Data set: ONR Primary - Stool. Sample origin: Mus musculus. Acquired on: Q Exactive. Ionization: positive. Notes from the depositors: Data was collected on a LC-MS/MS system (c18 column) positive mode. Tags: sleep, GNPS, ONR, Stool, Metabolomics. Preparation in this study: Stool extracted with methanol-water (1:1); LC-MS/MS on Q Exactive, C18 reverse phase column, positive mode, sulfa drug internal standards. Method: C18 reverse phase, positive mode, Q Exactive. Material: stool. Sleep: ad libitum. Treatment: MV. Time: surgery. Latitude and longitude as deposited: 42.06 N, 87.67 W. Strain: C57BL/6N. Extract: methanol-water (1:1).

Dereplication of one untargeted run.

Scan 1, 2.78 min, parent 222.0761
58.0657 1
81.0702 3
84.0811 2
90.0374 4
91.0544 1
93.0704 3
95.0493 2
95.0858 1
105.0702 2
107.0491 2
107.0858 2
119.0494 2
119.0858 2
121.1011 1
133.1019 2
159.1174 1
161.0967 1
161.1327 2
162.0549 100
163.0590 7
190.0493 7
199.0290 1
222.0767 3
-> C11H12NO4+; most likely C11H11NO4 as [M+H]+. No structure assigned. Estimated probability 0.94.
Peaks:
  162.0549 C9H8NO2+ loss of C2H4O2
  190.0493 C10H8NO3+ loss of CH4O
  222.0767 C11H12NO4+ precursor
Possible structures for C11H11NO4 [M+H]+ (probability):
  Methyl 5-hydroxyoxindole-3-acetate, COC(=O)CC1C(=O)Nc2ccc(O)cc21 (0.12)
  something else (0.88)

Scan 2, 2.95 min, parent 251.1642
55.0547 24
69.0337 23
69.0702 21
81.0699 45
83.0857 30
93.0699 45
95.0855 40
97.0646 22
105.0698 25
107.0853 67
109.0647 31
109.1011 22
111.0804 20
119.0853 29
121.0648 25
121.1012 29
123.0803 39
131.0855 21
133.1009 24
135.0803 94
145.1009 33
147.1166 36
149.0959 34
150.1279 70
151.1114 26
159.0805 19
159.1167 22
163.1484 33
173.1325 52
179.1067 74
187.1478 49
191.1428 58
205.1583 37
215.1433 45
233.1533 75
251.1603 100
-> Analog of 7alpha-Hydroxydehydrocostus lactone (C=C1CCC2(O)C(=C)C(=O)OC2C2C(=C)CCC12); mass difference +4.0313, +H4. Formula C15H22O3, [M+H]+. Treat the relationship as a lead only.
Peaks:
  55.0547 C4H7+
  69.0337 C4H5O+
  69.0702 C5H9+
  81.0699 C6H9+
  83.0857 C6H11+
  93.0699 C7H9+
  95.0855 C7H11+
  97.0646 C6H9O+
  105.0698 C8H9+
  107.0853 C8H11+
  109.0647 C7H9O+
  109.1011 C8H13+
  119.0853 C9H11+
  121.0648 C8H9O+
  121.1012 C9H13+
  123.0803 C8H11O+
  131.0855 C10H11+
  133.1009 C10H13+
  135.0803 C9H11O+
  145.1009 C11H13+
  147.1166 C11H15+
  149.0959 C10H13O+
  151.1114 C10H15O+
  159.1167 C12H15+ loss of C3H8O3
  163.1484 C12H19+ loss of C3H4O3
  173.1325 C13H17+ loss of C2H6O3
  187.1478 C14H19+ loss of CH2O2 + H2O
  191.1428 C13H19O+ loss of C2H4O2
  205.1583 C14H21O+ loss of CH2O2
  215.1433 C15H19O+ loss of 2 H2O
  233.1533 C15H21O2+ loss of H2O

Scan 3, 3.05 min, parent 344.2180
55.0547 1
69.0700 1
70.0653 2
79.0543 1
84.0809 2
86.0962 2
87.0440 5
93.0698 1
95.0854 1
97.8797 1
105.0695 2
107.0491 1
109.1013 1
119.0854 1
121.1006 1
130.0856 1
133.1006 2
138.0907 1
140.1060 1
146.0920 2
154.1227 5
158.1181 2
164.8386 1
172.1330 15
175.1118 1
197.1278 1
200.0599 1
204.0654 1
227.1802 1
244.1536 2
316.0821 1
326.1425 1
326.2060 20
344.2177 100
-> Best formula C16H29N3O5 as [M+H]+; not identified further.
Peaks:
  55.0547 C4H7+
  69.0700 C5H9+
  70.0653 C4H8N+
  79.0543 C6H7+
  84.0809 C5H10N+
  86.0962 C5H12N+
  87.0440 C4H7O2+
  93.0698 C7H9+
  95.0854 C7H11+
  105.0695 C8H9+
  107.0491 C7H7O+
  109.1013 C8H13+
  119.0854 C9H11+
  121.1006 C9H13+
  130.0856 C6H12NO2+
  133.1006 C10H13+
  138.0907 C8H12NO+
  140.1060 C8H14NO+
  146.0920 C5H12N3O2+
  154.1227 C9H16NO+
  158.1181 C8H16NO2+
  172.1330 C9H18NO2+
  175.1118 C12H15O+
  197.1278 C10H17N2O2+
  244.1536 C12H22NO4+
  326.2060 C16H28N3O4+ loss of H2O
  344.2177 C16H30N3O5+ precursor
